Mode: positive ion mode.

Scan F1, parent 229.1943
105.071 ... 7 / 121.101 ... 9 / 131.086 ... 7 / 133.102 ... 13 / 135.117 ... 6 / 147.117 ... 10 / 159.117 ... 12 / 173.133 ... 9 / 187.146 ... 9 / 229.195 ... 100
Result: Fragment formulas: 159.117 C12H15+, 147.117 C11H15+, 133.102 C10H13+. The ion is C17H25+. Confidence 0.99. RT 11.0 min.

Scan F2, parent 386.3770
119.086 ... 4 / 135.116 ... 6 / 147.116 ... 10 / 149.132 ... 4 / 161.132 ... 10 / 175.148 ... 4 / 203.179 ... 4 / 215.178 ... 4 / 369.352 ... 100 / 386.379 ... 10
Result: Assigned ions: 369.352 C27H45+, 161.132 C12H17+, 147.116 C11H15+, 135.116 C10H15+. The ion is C27H48N+. Likely class: Steroids and steroid derivatives. Confidence 1.00. RT 11.0 min.

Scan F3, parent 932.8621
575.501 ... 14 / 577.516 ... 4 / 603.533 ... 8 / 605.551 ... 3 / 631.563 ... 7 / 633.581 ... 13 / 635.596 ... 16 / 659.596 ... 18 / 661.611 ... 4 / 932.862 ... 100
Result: Lipid: TG 56:2 (C59H110O6, [M+NH4]+). Only the total of carbons and double bonds is known. RT 11.1 min.

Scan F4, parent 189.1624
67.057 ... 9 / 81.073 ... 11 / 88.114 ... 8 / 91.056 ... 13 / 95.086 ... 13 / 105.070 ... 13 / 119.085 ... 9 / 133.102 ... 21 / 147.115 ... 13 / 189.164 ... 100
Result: Assigned ions: 133.102 C10H13+, 105.070 C8H9+. The ion is C14H21+. Confidence 1.00. RT 10.9 min.

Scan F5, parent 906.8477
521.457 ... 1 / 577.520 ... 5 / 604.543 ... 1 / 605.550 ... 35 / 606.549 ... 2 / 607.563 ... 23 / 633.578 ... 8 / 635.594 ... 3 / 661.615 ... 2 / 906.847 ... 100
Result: Fragment formulas: 635.594 C41H79O4+, 633.578 C41H77O4+, 607.563 C39H75O4+, 606.549 C38H72NO4+, 605.550 C39H73O4+, 577.520 C37H69O4+. [M+NH4]+ of TG 54:1, C57H108O6 (rule-based lipid annotation). RT 11.1 min.

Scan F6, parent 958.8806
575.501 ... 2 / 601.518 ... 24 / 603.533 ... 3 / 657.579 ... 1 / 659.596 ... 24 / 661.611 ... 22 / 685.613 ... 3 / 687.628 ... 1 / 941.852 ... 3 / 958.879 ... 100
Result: Peaks explained: 941.852 C61H113O6+, 661.611 C43H81O4+, 659.596 C43H79O4+, 601.518 C39H69O4+. triacylglycerol; TG 58:3; C61H112O6; [M+NH4]+. RT 11.1 min.

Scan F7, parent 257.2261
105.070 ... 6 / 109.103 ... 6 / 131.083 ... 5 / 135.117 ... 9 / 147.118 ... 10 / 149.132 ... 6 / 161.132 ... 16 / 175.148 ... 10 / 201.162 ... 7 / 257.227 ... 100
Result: Assigned ions: 201.162 C15H21+, 175.148 C13H19+, 161.132 C12H17+, 149.132 C11H17+, 147.118 C11H15+, 135.117 C10H15+. The ion is C19H29+. Confidence 1.00. RT 11.0 min.
Structure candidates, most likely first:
- 0.41 Androstenol, CC12C=CCC1C1CCC3CC(O)CCC3(C)C1CC2 as [M+H-H2O]+
- 0.05 (5alpha)-androstan-17-one, CC12CCC3C(CCC4CCCCC43C)C1CCC2=O as [M+H-H2O]+
- 0.04 CC12CCCC=C1CCC1=C2CCC2(C)CCCC12 as [M+H]+ (in silico)
- 0.50 something else

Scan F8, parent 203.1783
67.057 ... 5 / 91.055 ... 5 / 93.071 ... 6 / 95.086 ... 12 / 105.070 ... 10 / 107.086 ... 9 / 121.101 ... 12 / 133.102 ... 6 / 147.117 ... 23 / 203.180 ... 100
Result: Fragment formulas: 147.117 C11H15+, 121.101 C9H13+, 105.070 C8H9+, 95.086 C7H11+. The ion is C15H23+. Confidence 0.92. RT 10.9 min.

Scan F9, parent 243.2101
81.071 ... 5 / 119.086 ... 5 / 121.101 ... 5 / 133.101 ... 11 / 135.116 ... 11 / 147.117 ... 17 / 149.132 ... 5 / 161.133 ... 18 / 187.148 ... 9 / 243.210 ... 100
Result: Fragment formulas: 161.133 C12H17+, 147.117 C11H15+, 135.116 C10H15+. The ion is C18H27+. Confidence 1.00. RT 11.0 min.

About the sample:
Sample origin: Homo sapiens
Study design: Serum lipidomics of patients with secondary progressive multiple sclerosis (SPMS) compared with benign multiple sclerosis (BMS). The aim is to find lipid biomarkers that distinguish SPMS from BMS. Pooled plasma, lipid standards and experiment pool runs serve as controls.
Preparation in this study: Serum lipid extraction.
Material: serum
Method: LC-QTOF positive mode
Clinical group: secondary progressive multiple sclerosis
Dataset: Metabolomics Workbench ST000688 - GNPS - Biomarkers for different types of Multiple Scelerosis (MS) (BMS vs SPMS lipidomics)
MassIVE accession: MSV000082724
